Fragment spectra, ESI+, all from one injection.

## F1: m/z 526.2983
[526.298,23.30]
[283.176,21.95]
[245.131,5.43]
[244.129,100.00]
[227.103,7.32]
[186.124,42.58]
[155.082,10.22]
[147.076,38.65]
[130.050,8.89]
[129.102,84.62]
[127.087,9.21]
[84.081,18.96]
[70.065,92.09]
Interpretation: The ion is C23H40N7O7+. Class: Polypeptides. (p = 1.00). Retention time: 1.4 min.
Annotated peaks: 70.065 C4H8N+ | 84.081 C5H10N+ | 127.087 C6H11N2O+ | 129.102 C6H13N2O+ | 130.050 C5H8NO3+ | 147.076 C5H11N2O3+ | 155.082 C7H11N2O2+ | 186.124 C8H16N3O2+ | 227.103 C10H15N2O4+ | 244.129 C10H18N3O4+ | 526.298 precursor

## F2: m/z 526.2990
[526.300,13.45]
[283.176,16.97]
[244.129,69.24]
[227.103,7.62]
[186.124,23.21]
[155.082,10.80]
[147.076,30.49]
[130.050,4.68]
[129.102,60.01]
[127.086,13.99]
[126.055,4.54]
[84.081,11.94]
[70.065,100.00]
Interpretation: The ion is C23H40N7O7+. Class: Polypeptides. (p = 1.00). Retention time: 2.0 min.
Annotated peaks: 70.065 C4H8N+ | 84.081 C5H10N+ | 126.055 C6H8NO2+ | 127.086 C6H11N2O+ | 129.102 C6H13N2O+ | 130.050 C5H8NO3+ | 147.076 C5H11N2O3+ | 155.082 C7H11N2O2+ | 186.124 C8H16N3O2+ | 227.103 C10H15N2O4+ | 244.129 C10H18N3O4+ | 526.300 precursor

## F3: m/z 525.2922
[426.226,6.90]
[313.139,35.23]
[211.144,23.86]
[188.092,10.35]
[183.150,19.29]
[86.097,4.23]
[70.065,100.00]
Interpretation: No confident match or formula. Retention time: 3.7 min.

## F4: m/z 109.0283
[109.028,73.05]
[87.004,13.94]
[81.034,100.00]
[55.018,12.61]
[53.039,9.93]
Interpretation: The ion is C6H5O2+. (p = 1.00). Retention time: 5.1 min.
Annotated peaks: 53.039 C4H5+ | 55.018 C3H3O+ | 81.034 C5H5O+ | 109.028 precursor
Chance of each structure: 0.27 1,4-benzoquinone, O=C1C=CC(=O)C=C1 as [M+H]+ | 0.10 5-Hydroxymethyl-2-furancarboxaldehyde, O=Cc1ccc(CO)o1 as [M+H-H2O]+ | 0.06 1,2-Benzoquinone, O=C1C=CC=CC1=O as [M+H]+ | 0.57 other

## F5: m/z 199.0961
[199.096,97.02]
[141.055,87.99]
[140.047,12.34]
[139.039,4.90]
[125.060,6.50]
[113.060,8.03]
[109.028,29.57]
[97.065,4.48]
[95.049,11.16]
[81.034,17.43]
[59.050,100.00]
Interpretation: The ion is C10H15O4+. (p = 0.99). Retention time: 5.5 min.
Annotated peaks: 59.050 C3H7O+ | 81.034 C5H5O+ | 95.049 C6H7O+ | 97.065 C6H9O+ | 109.028 C6H5O2+ | 113.060 C6H9O2+ | 125.060 C7H9O2+ | 139.039 C7H7O3+ | 140.047 C7H8O3+• | 141.055 C7H9O3+ | 199.096 precursor

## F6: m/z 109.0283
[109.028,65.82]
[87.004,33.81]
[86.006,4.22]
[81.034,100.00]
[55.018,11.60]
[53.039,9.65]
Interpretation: The ion is C6H5O2+. (p = 1.00). Retention time: 5.6 min.
Annotated peaks: 53.039 C4H5+ | 55.018 C3H3O+ | 81.034 C5H5O+ | 109.028 precursor
Chance of each structure: 0.27 1,4-benzoquinone, O=C1C=CC(=O)C=C1 as [M+H]+ | 0.10 5-Hydroxymethyl-2-furancarboxaldehyde, O=Cc1ccc(CO)o1 as [M+H-H2O]+ | 0.06 1,2-Benzoquinone, O=C1C=CC=CC1=O as [M+H]+ | 0.57 other

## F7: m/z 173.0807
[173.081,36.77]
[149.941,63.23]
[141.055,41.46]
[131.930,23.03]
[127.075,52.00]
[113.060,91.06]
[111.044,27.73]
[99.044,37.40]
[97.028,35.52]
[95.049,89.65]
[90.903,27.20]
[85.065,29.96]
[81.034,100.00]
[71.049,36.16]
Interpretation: The ion is C8H13O4+. (p = 1.00). Retention time: 5.7 min.
Annotated peaks: 71.049 C4H7O+ | 81.034 C5H5O+ | 85.065 C5H9O+ | 95.049 C6H7O+ | 97.028 C5H5O2+ | 99.044 C5H7O2+ | 111.044 C6H7O2+ | 113.060 C6H9O2+ | 127.075 C7H11O2+ | 141.055 C7H9O3+ | 173.081 precursor

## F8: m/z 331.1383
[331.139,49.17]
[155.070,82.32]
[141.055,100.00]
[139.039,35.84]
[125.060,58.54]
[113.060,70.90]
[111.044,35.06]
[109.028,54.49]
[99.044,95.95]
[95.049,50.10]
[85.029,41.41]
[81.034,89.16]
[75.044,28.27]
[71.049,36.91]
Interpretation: Tentative composition C15H23O8+. (p = 0.59). Retention time: 5.8 min.
Annotated peaks: 71.049 C4H7O+ | 75.044 C3H7O2+ | 81.034 C5H5O+ | 85.029 C4H5O2+ | 95.049 C6H7O+ | 99.044 C5H7O2+ | 109.028 C6H5O2+ | 111.044 C6H7O2+ | 113.060 C6H9O2+ | 125.060 C7H9O2+ | 139.039 C7H7O3+ | 141.055 C7H9O3+ | 155.070 C8H11O3+ | 331.139 precursor

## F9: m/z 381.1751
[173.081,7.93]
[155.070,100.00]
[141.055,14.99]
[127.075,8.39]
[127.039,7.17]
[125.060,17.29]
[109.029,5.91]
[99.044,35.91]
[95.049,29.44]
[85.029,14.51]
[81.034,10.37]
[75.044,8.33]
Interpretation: The ion is C16H29O10+. (p = 0.98). Retention time: 5.8 min.
Annotated peaks: 75.044 C3H7O2+ | 81.034 C5H5O+ | 85.029 C4H5O2+ | 95.049 C6H7O+ | 99.044 C5H7O2+ | 109.029 C6H5O2+ | 125.060 C7H9O2+ | 127.039 C6H7O3+ | 127.075 C7H11O2+ | 141.055 C7H9O3+ | 155.070 C8H11O3+ | 173.081 C8H13O4+
Chance of each structure for C16H30O11 [M+H-H2O]+: 0.30 COCC1OC(OC2C(COC)OC(O)C(OC)C2O)C(OC)C(O)C1O | 0.12 COCC1OC(OC2C(COC)OC(O)C(O)C2OC)C(O)C(OC)C1O | 0.58 other

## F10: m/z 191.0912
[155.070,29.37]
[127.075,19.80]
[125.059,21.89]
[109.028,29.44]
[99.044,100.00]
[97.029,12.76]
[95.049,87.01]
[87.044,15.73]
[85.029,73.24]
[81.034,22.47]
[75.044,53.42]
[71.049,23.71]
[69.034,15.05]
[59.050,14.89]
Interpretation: The ion is C8H15O5+. (p = 1.00). Retention time: 5.8 min.
Annotated peaks: 59.050 C3H7O+ | 69.034 C4H5O+ | 71.049 C4H7O+ | 75.044 C3H7O2+ | 81.034 C5H5O+ | 85.029 C4H5O2+ | 87.044 C4H7O2+ | 95.049 C6H7O+ | 97.029 C5H5O2+ | 99.044 C5H7O2+ | 109.028 C6H5O2+ | 125.059 C7H9O2+ | 127.075 C7H11O2+ | 155.070 C8H11O3+
Chance of each structure: 0.10 2,3-dimethoxy-6,8-dioxabicyclo[3.2.1]octan-4-ol, COC1C2COC(O2)C(O)C1OC as [M+H]+ | 0.09 COCC1OC(O)C(OC)C(O)C1O as [M+H-H2O]+ | 0.81 other

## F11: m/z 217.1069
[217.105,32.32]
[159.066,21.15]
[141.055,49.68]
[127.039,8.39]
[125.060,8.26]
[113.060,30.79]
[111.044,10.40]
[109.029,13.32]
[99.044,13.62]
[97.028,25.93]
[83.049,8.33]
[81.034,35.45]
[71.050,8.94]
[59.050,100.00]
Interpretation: The ion is C10H17O5+. (p = 0.93). Retention time: 6.0 min.
Annotated peaks: 59.050 C3H7O+ | 71.050 C4H7O+ | 81.034 C5H5O+ | 83.049 C5H7O+ | 97.028 C5H5O2+ | 99.044 C5H7O2+ | 109.029 C6H5O2+ | 111.044 C6H7O2+ | 113.060 C6H9O2+ | 125.060 C7H9O2+ | 127.039 C6H7O3+ | 141.055 C7H9O3+ | 159.066 C7H11O4+ | 217.105 precursor

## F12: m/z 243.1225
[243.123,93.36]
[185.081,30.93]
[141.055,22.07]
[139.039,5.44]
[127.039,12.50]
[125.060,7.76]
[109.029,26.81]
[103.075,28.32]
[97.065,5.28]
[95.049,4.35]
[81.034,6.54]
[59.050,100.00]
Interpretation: The ion is C12H19O5+. (p = 0.99). Retention time: 6.0 min.
Annotated peaks: 59.050 C3H7O+ | 81.034 C5H5O+ | 95.049 C6H7O+ | 97.065 C6H9O+ | 103.075 C5H11O2+ | 109.029 C6H5O2+ | 125.060 C7H9O2+ | 127.039 C6H7O3+ | 139.039 C7H7O3+ | 141.055 C7H9O3+ | 185.081 C9H13O4+ | 243.123 precursor

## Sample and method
Species: Homo sapiens
Instrument: Q Exactive
Study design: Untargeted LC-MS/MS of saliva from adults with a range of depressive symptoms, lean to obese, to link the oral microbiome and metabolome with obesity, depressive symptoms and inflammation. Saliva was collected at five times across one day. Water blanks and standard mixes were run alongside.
This injection: material: saliva; extract: 80% methanol; time: 10:00 h
Data set: SEED - Saliva Dataset
